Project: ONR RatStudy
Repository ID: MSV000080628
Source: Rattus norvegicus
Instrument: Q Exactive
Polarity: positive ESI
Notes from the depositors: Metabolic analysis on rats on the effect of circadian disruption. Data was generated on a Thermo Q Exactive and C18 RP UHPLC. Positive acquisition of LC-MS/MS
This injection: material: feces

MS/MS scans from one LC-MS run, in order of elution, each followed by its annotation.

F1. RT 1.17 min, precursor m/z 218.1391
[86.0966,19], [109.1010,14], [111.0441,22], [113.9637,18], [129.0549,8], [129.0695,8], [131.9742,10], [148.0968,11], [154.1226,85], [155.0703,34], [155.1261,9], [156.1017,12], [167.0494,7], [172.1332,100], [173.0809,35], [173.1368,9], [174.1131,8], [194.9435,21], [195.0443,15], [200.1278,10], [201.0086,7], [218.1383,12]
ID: Ion formula C10H20NO4+; adduct and structure open. Likely class: Carboxylic acids and derivatives. Estimated probability 1.00.
Peaks: 218.1383 = C10H20NO4+ precursor; 200.1278 = C10H18NO3+ loss of H2O; 174.1131 = C8H16NO3+ loss of C2H4O; 173.0809 = C8H13O4+ loss of C2H7N; 172.1332 = C9H18NO2+ loss of CH2O2; 156.1017 = C8H14NO2+ loss of C2H6O2; 155.0703 = C8H11O3+ loss of C2H9NO; 154.1226 = C9H16NO+ loss of CH2O2 + H2O; 148.0968 = C6H14NO3+ loss of C4H6O; 129.0695 = C10H9+ loss of H11NO4; 129.0549 = C6H9O3+ loss of C4H11NO; 111.0441 = C6H7O2+ loss of C4H13NO2; 109.1010 = C8H13+ loss of C2H7NO4; 86.0966 = C5H12N+ loss of C5H8O4

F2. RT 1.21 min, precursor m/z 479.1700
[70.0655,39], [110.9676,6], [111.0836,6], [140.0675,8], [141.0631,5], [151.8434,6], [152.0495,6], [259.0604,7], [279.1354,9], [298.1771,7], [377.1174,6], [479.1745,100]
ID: No confident match or formula.

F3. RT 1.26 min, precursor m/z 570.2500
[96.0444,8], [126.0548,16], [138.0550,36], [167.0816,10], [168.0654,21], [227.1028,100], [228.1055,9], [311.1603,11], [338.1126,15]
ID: Unknown.

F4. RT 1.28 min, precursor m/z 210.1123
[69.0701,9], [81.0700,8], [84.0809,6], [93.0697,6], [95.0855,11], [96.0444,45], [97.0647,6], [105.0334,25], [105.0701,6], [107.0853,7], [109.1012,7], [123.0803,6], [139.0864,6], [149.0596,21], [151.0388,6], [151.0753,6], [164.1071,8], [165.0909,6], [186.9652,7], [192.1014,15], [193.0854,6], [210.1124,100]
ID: C11H16NO3+; most likely C11H15NO3 as [M+H]+. No structure assigned. Estimated probability 0.82.
Peaks: 210.1124 = C11H16NO3+ precursor; 193.0854 = C11H13O3+ loss of NH3; 192.1014 = C11H14NO2+ loss of H2O; 165.0909 = C10H13O2+ loss of CH3NO; 164.1071 = C10H14NO+ loss of CH2O2; 151.0753 = C9H11O2+ loss of C2H5NO; 151.0388 = C8H7O3+ loss of C3H9N; 149.0596 = C9H9O2+ loss of C2H7NO; 123.0803 = C8H11O+ loss of C3H5NO2; 109.1012 = C8H13+ loss of C3H3NO3; 107.0853 = C8H11+ loss of C3H5NO3; 105.0701 = C8H9+ loss of C3H7NO3; 105.0334 = C7H5O+ loss of C4H11NO2; 97.0647 = C6H9O+ loss of C5H7NO2; 96.0444 = C5H6NO+ loss of C6H10O2; 95.0855 = C7H11+ loss of C4H5NO3; 93.0697 = C7H9+ loss of C4H7NO3; 84.0809 = C5H10N+ loss of C6H6O3; 81.0700 = C6H9+ loss of C5H7NO3; 69.0701 = C5H9+ loss of C6H7NO3

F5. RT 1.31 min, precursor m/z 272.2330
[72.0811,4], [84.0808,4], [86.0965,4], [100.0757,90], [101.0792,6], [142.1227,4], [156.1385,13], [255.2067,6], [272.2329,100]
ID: C14H30N3O2+; most likely C14H29N3O2 as [M+H]+. No structure assigned. Estimated probability 0.89.
Peaks: 272.2329 = C14H30N3O2+ precursor; 255.2067 = C14H27N2O2+ loss of NH3; 156.1385 = C9H18NO+ loss of C5H12N2O; 142.1227 = C8H16NO+ loss of C6H14N2O; 100.0757 = C5H10NO+ loss of C9H20N2O; 86.0965 = C5H12N+ loss of C9H18N2O2; 84.0808 = C5H10N+ loss of C9H20N2O2; 72.0811 = C4H10N+
